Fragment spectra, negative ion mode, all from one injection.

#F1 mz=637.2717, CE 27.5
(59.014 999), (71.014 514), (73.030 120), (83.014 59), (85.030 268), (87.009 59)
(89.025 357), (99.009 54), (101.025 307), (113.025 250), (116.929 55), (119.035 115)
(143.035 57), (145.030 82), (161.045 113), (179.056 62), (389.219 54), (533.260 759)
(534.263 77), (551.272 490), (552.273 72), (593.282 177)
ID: C28H45O16-; most likely C28H46O16 as [M-H]-. No structure assigned. Confidence 0.97.
Peak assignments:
593.282 C27H45O14- (CO2 lost)
551.272 C25H43O13- (C3H2O3 lost)
533.260 C25H41O12-
389.219 C19H33O8-
179.056 C6H11O6-
161.045 C6H9O5-
145.030 C9H5O2-
143.035 C6H7O4-
119.035 C4H7O4-
113.025 C5H5O3-
101.025 C4H5O3-
99.009 C4H3O3-
89.025 C3H5O3-
87.009 C3H3O3-
85.030 C4H5O2-
83.014 C4H3O2-
73.030 C3H5O2-
71.014 C3H3O2-
59.014 C2H3O2-

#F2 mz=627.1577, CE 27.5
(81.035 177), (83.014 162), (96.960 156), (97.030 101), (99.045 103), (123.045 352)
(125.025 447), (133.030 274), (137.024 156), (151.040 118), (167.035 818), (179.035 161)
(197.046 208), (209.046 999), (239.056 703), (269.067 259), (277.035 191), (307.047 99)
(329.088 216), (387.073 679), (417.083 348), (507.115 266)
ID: C27H31O17-; most likely C27H32O17 as [M-H]-. No structure assigned. Confidence 0.99.
Peak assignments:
507.115 C23H23O13-
417.083 C20H17O10-
387.073 C19H15O9-
329.088 C14H17O9-
307.047 C14H11O8-
277.035 C13H9O7-
269.067 C12H13O7-
239.056 C11H11O6-
209.046 C10H9O5-
197.046 C9H9O5-
179.035 C9H7O4-
167.035 C8H7O4-
151.040 C8H7O3-
137.024 C7H5O3-
133.030 C8H5O2-
125.025 C6H5O3-
123.045 C7H7O2-
99.045 C5H7O2-
97.030 C5H5O2-
83.014 C4H3O2-
81.035 C5H5O-

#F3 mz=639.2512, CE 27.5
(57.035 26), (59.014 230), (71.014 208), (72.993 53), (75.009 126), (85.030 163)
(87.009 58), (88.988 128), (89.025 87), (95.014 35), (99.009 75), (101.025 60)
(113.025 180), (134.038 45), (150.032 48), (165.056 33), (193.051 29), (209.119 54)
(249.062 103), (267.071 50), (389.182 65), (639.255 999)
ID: Tentative composition C27H43O17-. Confidence 0.86.
Peak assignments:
639.255 precursor
389.182 C18H29O9-
249.062 C9H13O8-
209.119 C12H17O3-
193.051 C10H9O4-
165.056 C9H9O3-
150.032 C8H6O3-•
134.038 C8H6O2-•
113.025 C5H5O3-
101.025 C4H5O3-
99.009 C4H3O3-
95.014 C5H3O2-
89.025 C3H5O3-
88.988 C2HO4-
87.009 C3H3O3-
85.030 C4H5O2-
75.009 C2H3O3-
72.993 C2HO3-
71.014 C3H3O2-
59.014 C2H3O2-
57.035 C3H5O-

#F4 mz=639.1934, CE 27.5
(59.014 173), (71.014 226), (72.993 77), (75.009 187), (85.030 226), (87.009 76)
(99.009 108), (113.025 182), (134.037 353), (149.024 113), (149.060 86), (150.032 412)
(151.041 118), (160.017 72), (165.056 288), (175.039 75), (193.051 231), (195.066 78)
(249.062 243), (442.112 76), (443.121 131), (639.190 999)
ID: C29H35O16-; most likely C29H36O16 as [M-H]-. No structure assigned. Class: Lignan glycosides. Confidence 0.99.
Peak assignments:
639.190 precursor
443.121 C19H23O12-
442.112 C19H22O12-•
249.062 C9H13O8-
195.066 C10H11O4-
193.051 C10H9O4-
165.056 C9H9O3-
151.041 C8H7O3-
150.032 C8H6O3-•
149.060 C9H9O2-
149.024 C8H5O3-
134.037 C8H6O2-•
113.025 C5H5O3-
99.009 C4H3O3-
87.009 C3H3O3-
85.030 C4H5O2-
75.009 C2H3O3-
72.993 C2HO3-
71.014 C3H3O2-
59.014 C2H3O2-
Ranked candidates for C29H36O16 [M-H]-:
COc1cc(C(O)C(CO)Oc2ccc(C=CC(=O)OCC(O)COC3OC(C(=O)O)C(O)C(O)C3O)cc2OC)ccc1O, p=43%
other, p=57%

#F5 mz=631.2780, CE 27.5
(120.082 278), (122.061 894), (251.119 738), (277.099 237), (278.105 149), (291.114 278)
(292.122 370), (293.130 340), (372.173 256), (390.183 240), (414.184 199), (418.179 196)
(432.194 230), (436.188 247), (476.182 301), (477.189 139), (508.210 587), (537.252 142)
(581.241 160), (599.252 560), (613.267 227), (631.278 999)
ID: C34H39N4O8-; most likely C34H40N4O8 as [M-H]-. No structure assigned. Class: Tetrapyrroles and derivatives. Confidence 0.94.
Peak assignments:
631.278 precursor
613.267 C34H37N4O7- (H2O lost)
599.252 C33H35N4O7- (CH4O lost)
581.241 C33H33N4O6- (CH6O2 lost)
537.252 C32H33N4O4- (C2H6O4 lost)
508.210 C27H30N3O7-
476.182 C26H26N3O6-
436.188 C24H26N3O5-
432.194 C25H26N3O4-
414.184 C25H24N3O3-
390.183 C23H24N3O3-
372.173 C23H22N3O2-
293.130 C18H17N2O2-
292.122 C18H16N2O2-•
291.114 C18H15N2O2-
277.099 C17H13N2O2-
251.119 C16H15N2O-
122.061 C7H8NO-
120.082 C8H10N-
Ranked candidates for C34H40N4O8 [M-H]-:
C=CC1=C(C)C(Cc2[nH]c(C3c4[nH]c(CC5NC(=O)C(C)=C5CCO)c(C)c4C(=O)C3C(=O)OC)c(CCC(=O)O)c2C)NC1=O, p=8%
C=CC1=C(C)C(C(O)c2[nH]c(C3c4[nH]c(CC5NC(=O)C(C)=C5CC)c(C)c4C(=O)C3C(=O)OC)c(CCC(=O)O)c2C)NC1=O (in silico), p=3%
other, p=89%

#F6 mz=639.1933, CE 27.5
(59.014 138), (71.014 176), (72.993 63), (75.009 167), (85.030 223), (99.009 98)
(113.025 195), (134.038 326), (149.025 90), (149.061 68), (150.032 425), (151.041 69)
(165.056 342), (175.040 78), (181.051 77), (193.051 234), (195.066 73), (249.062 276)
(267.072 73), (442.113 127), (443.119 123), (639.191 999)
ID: C29H35O16-; most likely C29H36O16 as [M-H]-. No structure assigned. Class: Lignan glycosides. Confidence 1.00.
Peak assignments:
639.191 precursor
443.119 C19H23O12-
442.113 C19H22O12-•
267.072 C9H15O9-
249.062 C9H13O8-
195.066 C10H11O4-
193.051 C10H9O4-
181.051 C9H9O4-
175.040 C10H7O3-
165.056 C9H9O3-
151.041 C8H7O3-
150.032 C8H6O3-•
149.061 C9H9O2-
149.025 C8H5O3-
134.038 C8H6O2-•
113.025 C5H5O3-
99.009 C4H3O3-
85.030 C4H5O2-
75.009 C2H3O3-
72.993 C2HO3-
71.014 C3H3O2-
59.014 C2H3O2-
Ranked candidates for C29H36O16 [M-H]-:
COc1cc(C(O)C(CO)Oc2ccc(C=CC(=O)OCC(O)COC3OC(C(=O)O)C(O)C(O)C3O)cc2OC)ccc1O, p=43%
other, p=57%

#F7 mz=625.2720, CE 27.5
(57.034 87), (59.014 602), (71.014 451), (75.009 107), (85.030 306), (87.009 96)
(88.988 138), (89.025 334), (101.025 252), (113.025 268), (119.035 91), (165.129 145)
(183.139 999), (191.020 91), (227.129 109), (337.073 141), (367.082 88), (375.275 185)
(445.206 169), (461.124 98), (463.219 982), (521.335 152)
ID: Tentative composition C27H45O16-. Confidence 0.85.
Peak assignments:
463.219 C21H35O11-
375.275 C20H39O6-
337.073 C19H13O6-
227.129 C12H19O4-
191.020 C6H7O7-
183.139 C11H19O2-
165.129 C11H17O-
119.035 C4H7O4-
113.025 C5H5O3-
101.025 C4H5O3-
89.025 C3H5O3-
88.988 C2HO4-
87.009 C3H3O3-
85.030 C4H5O2-
75.009 C2H3O3-
71.014 C3H3O2-
59.014 C2H3O2-
57.034 C3H5O-

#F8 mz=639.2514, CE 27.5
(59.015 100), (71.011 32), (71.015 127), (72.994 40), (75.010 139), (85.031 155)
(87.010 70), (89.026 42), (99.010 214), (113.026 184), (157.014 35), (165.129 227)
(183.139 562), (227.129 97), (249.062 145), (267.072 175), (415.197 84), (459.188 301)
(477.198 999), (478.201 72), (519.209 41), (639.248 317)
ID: C27H43O17-; most likely C27H44O17 as [M-H]-. No structure assigned. Confidence 0.97.
Peak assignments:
639.248 precursor
519.209 C23H35O13-
477.198 C21H33O12-
459.188 C21H31O11-
415.197 C20H31O9-
267.072 C9H15O9-
249.062 C9H13O8-
227.129 C12H19O4-
183.139 C11H19O2-
165.129 C11H17O-
59.015 C2H3O2-

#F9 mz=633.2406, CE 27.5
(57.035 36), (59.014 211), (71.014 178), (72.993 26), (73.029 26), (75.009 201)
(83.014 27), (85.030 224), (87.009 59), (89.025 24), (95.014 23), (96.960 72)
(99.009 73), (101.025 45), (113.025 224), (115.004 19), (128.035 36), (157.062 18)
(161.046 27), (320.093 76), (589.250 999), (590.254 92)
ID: The ion is C28H41O16-. Confidence 1.00.
Peak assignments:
589.250 C27H41O14- (CO2 lost)
113.025 C5H5O3-
101.025 C4H5O3-
99.009 C4H3O3-
87.009 C3H3O3-
85.030 C4H5O2-
75.009 C2H3O3-
71.014 C3H3O2-
59.014 C2H3O2-

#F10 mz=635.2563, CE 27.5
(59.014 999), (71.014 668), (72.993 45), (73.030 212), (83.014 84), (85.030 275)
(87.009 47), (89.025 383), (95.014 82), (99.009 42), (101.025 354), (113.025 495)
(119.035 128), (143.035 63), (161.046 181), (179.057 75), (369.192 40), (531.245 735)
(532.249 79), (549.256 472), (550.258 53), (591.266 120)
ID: The ion is C28H43O16-. Confidence 0.98.
Peak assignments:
591.266 C27H43O14- (CO2 lost)
549.256 C25H41O13- (C3H2O3 lost)
531.245 C25H39O12-
369.192 C19H29O7-
179.057 C6H11O6-
161.046 C6H9O5-
143.035 C6H7O4-
119.035 C4H7O4-
113.025 C5H5O3-
101.025 C4H5O3-
99.009 C4H3O3-
95.014 C5H3O2-
89.025 C3H5O3-
87.009 C3H3O3-
85.030 C4H5O2-
83.014 C4H3O2-
73.030 C3H5O2-
72.993 C2HO3-
71.014 C3H3O2-
59.014 C2H3O2-

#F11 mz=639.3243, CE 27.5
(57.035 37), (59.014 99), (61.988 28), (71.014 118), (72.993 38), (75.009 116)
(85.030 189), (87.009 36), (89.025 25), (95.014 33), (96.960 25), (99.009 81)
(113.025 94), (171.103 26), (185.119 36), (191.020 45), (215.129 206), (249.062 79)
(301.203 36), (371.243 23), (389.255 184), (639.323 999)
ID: The ion is C29H51O15-. Confidence 0.99.
Peak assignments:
639.323 precursor
389.255 C20H37O7-
301.203 C16H29O5-
249.062 C9H13O8-
215.129 C11H19O4-
191.020 C6H7O7-
185.119 C10H17O3-
171.103 C9H15O3-
113.025 C5H5O3-
99.009 C4H3O3-
95.014 C5H3O2-
89.025 C3H5O3-
87.009 C3H3O3-
85.030 C4H5O2-
75.009 C2H3O3-
72.993 C2HO3-
71.014 C3H3O2-
59.014 C2H3O2-
57.035 C3H5O-

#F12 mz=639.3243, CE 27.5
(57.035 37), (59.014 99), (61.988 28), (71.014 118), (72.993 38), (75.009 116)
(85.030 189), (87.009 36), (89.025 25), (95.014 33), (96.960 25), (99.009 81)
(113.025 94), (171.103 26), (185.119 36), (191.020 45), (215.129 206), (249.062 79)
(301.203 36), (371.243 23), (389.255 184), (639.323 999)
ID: The ion is C29H51O15-. Confidence 0.99.
Peak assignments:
639.323 precursor
389.255 C20H37O7-
301.203 C16H29O5-
249.062 C9H13O8-
215.129 C11H19O4-
191.020 C6H7O7-
185.119 C10H17O3-
171.103 C9H15O3-
113.025 C5H5O3-
99.009 C4H3O3-
95.014 C5H3O2-
89.025 C3H5O3-
87.009 C3H3O3-
85.030 C4H5O2-
75.009 C2H3O3-
72.993 C2HO3-
71.014 C3H3O2-
59.014 C2H3O2-
57.035 C3H5O-

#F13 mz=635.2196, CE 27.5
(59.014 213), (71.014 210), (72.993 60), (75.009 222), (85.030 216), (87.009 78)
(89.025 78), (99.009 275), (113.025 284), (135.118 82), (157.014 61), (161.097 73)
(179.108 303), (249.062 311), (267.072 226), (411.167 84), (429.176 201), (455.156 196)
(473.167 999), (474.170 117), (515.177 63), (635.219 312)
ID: The ion is C27H39O17-. Confidence 0.99.
Peak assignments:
635.219 precursor
515.177 C23H31O13-
473.167 C21H29O12-
455.156 C21H27O11-
429.176 C20H29O10-
411.167 C20H27O9-
267.072 C9H15O9-
249.062 C9H13O8-
179.108 C11H15O2-
161.097 C11H13O-
157.014 C6H5O5-
135.118 C10H15-
113.025 C5H5O3-
99.009 C4H3O3-
89.025 C3H5O3-
87.009 C3H3O3-
85.030 C4H5O2-
75.009 C2H3O3-
72.993 C2HO3-
71.014 C3H3O2-
59.014 C2H3O2-

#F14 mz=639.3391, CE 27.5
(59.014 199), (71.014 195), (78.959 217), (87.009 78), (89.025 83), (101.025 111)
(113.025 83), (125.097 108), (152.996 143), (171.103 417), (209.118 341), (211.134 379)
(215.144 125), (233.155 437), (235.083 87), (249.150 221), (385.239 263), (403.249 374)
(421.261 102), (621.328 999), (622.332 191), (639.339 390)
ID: Tentative composition C33H51O12-. Confidence 0.63.
Peak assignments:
639.339 precursor
621.328 C33H49O11- (H2O lost)
421.261 C24H37O6-
403.249 C24H35O5-
385.239 C24H33O4-
249.150 C15H21O3-
235.083 C9H15O7-
233.155 C15H21O2-
215.144 C15H19O-
211.134 C12H19O3-
209.118 C12H17O3-
171.103 C9H15O3-
125.097 C8H13O-
113.025 C5H5O3-
101.025 C4H5O3-
89.025 C3H5O3-
87.009 C3H3O3-
71.014 C3H3O2-
59.014 C2H3O2-

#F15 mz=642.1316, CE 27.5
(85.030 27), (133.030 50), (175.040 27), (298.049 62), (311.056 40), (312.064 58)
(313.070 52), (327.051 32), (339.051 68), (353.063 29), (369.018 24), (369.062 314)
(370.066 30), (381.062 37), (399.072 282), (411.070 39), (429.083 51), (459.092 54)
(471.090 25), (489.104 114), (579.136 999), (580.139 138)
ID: Not annotated.

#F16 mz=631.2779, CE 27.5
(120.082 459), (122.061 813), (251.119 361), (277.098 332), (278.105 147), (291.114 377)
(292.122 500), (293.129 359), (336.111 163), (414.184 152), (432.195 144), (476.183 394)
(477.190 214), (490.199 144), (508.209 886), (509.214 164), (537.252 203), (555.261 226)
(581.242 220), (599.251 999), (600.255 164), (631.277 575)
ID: C34H39N4O8-; most likely C34H40N4O8 as [M-H]-. No structure assigned. Class: Tetrapyrroles and derivatives. Confidence 0.95.
Peak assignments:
631.277 precursor
599.251 C33H35N4O7- (CH4O lost)
581.242 C33H33N4O6- (CH6O2 lost)
555.261 C32H35N4O5- (C2H4O3 lost)
508.209 C27H30N3O7-
490.199 C27H28N3O6-
476.183 C26H26N3O6-
432.195 C25H26N3O4-
414.184 C25H24N3O3-
336.111 C19H16N2O4-•
293.129 C18H17N2O2-
292.122 C18H16N2O2-•
291.114 C18H15N2O2-
277.098 C17H13N2O2-
251.119 C16H15N2O-
122.061 C7H8NO-
120.082 C8H10N-
Ranked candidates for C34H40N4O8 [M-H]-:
C=CC1=C(C)C(Cc2[nH]c(C3c4[nH]c(CC5NC(=O)C(C)=C5CCO)c(C)c4C(=O)C3C(=O)OC)c(CCC(=O)O)c2C)NC1=O, p=8%
C=CC1=C(C)C(C(O)c2[nH]c(C3c4[nH]c(CC5NC(=O)C(C)=C5CC)c(C)c4C(=O)C3C(=O)OC)c(CCC(=O)O)c2C)NC1=O (in silico), p=3%
other, p=89%

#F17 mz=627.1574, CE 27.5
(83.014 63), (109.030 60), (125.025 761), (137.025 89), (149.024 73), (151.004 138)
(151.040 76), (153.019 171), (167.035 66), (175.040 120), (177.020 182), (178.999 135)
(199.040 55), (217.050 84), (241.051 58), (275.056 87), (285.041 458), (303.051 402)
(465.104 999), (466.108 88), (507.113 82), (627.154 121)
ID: C27H31O17-; most likely C27H32O17 as [M-H]-. No structure assigned. Class: Flavonoids. Confidence 0.99.
Peak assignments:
627.154 precursor
465.104 C21H21O12-
303.051 C15H11O7-
285.041 C15H9O6-
275.056 C14H11O6-
241.051 C14H9O4-
217.050 C12H9O4-
199.040 C12H7O3-
177.020 C9H5O4-
175.040 C10H7O3-
167.035 C8H7O4-
153.019 C7H5O4-
151.040 C8H7O3-
149.024 C8H5O3-
137.025 C7H5O3-
125.025 C6H5O3-
109.030 C6H5O2-
83.014 C4H3O2-

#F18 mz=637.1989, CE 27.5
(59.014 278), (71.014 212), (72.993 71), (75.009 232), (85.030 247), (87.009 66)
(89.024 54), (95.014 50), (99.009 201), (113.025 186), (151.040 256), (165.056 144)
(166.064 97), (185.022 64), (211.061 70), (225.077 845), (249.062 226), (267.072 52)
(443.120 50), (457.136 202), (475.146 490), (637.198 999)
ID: Tentative composition C26H37O18-. Confidence 0.72.
Peak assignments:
637.198 precursor
475.146 C20H27O13-
457.136 C20H25O12-
443.120 C19H23O12-
267.072 C9H15O9-
249.062 C9H13O8-
225.077 C11H13O5-
211.061 C10H11O5-
166.064 C9H10O3-•
165.056 C9H9O3-
151.040 C8H7O3-
113.025 C5H5O3-
99.009 C4H3O3-
95.014 C5H3O2-
89.024 C3H5O3-
87.009 C3H3O3-
85.030 C4H5O2-
75.009 C2H3O3-
72.993 C2HO3-
71.014 C3H3O2-
59.014 C2H3O2-

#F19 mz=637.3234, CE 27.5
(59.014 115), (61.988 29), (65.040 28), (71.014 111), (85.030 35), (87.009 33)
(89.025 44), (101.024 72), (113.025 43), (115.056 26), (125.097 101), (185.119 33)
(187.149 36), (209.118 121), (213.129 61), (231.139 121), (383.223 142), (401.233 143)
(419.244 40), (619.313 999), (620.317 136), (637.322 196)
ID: Tentative composition C33H49O12-. Confidence 0.56.
Peak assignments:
637.322 precursor
619.313 C33H47O11- (H2O lost)
419.244 C24H35O6-
401.233 C24H33O5-
383.223 C24H31O4-
231.139 C15H19O2-
213.129 C15H17O-
209.118 C12H17O3-
125.097 C8H13O-
113.025 C5H5O3-
101.024 C4H5O3-
89.025 C3H5O3-
71.014 C3H3O2-
59.014 C2H3O2-

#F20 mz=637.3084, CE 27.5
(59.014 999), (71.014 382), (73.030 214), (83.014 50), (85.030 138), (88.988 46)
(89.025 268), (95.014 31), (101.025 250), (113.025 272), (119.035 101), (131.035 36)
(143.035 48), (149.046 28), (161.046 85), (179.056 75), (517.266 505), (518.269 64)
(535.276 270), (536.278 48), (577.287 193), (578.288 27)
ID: Tentative composition C29H49O15-. Confidence 0.65.
Peak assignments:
577.287 C27H45O13- (C2H4O2 lost)
535.276 C25H43O12-
517.266 C25H41O11-
179.056 C6H11O6-
161.046 C6H9O5-
143.035 C6H7O4-
119.035 C4H7O4-
113.025 C5H5O3-
101.025 C4H5O3-
89.025 C3H5O3-
88.988 C2HO4-
85.030 C4H5O2-
83.014 C4H3O2-
73.030 C3H5O2-
71.014 C3H3O2-
59.014 C2H3O2-

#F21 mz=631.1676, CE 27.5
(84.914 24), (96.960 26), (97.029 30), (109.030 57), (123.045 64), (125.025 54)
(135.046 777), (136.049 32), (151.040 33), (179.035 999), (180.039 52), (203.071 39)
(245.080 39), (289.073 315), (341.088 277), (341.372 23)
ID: The ion is C30H31O15-. Confidence 1.00.
Peak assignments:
341.088 C15H17O9-
289.073 C15H13O6-
179.035 C9H7O4-
135.046 C8H7O2-
125.025 C6H5O3-
123.045 C7H7O2-
109.030 C6H5O2-

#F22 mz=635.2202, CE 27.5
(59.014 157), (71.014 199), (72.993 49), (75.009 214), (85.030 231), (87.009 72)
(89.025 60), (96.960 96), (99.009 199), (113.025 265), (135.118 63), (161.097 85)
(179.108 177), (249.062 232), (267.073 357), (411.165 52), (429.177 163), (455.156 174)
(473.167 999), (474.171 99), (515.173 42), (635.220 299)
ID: The ion is C27H39O17-. Confidence 0.99.
Peak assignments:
635.220 precursor
473.167 C21H29O12-
455.156 C21H27O11-
429.177 C20H29O10-
267.073 C9H15O9-
249.062 C9H13O8-
179.108 C11H15O2-
161.097 C11H13O-
135.118 C10H15-
113.025 C5H5O3-
99.009 C4H3O3-
89.025 C3H5O3-
87.009 C3H3O3-
85.030 C4H5O2-
75.009 C2H3O3-
72.993 C2HO3-
71.014 C3H3O2-
59.014 C2H3O2-

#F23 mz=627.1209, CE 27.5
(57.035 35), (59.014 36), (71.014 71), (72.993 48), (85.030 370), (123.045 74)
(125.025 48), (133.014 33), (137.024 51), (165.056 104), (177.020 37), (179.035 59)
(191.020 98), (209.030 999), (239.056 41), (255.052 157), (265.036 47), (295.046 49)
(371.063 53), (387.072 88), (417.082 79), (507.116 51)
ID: Formula only (level 4): C26H28O18, [M-H]-.
Peak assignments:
507.116 C23H23O13-
387.072 C19H15O9-
371.063 C15H15O11-
295.046 C13H11O8-
265.036 C12H9O7-
255.052 C11H11O7-
239.056 C11H11O6-
209.030 C6H9O8-
191.020 C6H7O7-
179.035 C9H7O4-
165.056 C9H9O3-
137.024 C7H5O3-
125.025 C6H5O3-
123.045 C7H7O2-
85.030 C4H5O2-
72.993 C2HO3-
71.014 C3H3O2-

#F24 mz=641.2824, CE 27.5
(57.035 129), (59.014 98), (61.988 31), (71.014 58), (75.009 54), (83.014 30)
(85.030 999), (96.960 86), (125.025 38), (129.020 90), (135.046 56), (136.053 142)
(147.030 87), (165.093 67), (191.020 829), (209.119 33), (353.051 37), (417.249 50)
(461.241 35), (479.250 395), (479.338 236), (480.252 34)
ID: Tentative composition C31H45O14-. Confidence 0.75.
Peak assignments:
479.250 C22H39O11-
417.249 C21H37O8-
191.020 C6H7O7-
165.093 C10H13O2-
147.030 C5H7O5-
136.053 C8H8O2-•
135.046 C8H7O2-
129.020 C5H5O4-
85.030 C4H5O2-
75.009 C2H3O3-
71.014 C3H3O2-
59.014 C2H3O2-
57.035 C3H5O-

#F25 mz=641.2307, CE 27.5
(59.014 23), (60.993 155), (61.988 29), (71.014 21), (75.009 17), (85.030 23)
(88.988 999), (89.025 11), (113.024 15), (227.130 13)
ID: The ion is best explained as C26H41O18-.
Peak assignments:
88.988 C2HO4-
60.993 CHO3-

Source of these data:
Source given for the study: Rhynchosia volubilis
Mass spectrometer: Q Exactive
Title: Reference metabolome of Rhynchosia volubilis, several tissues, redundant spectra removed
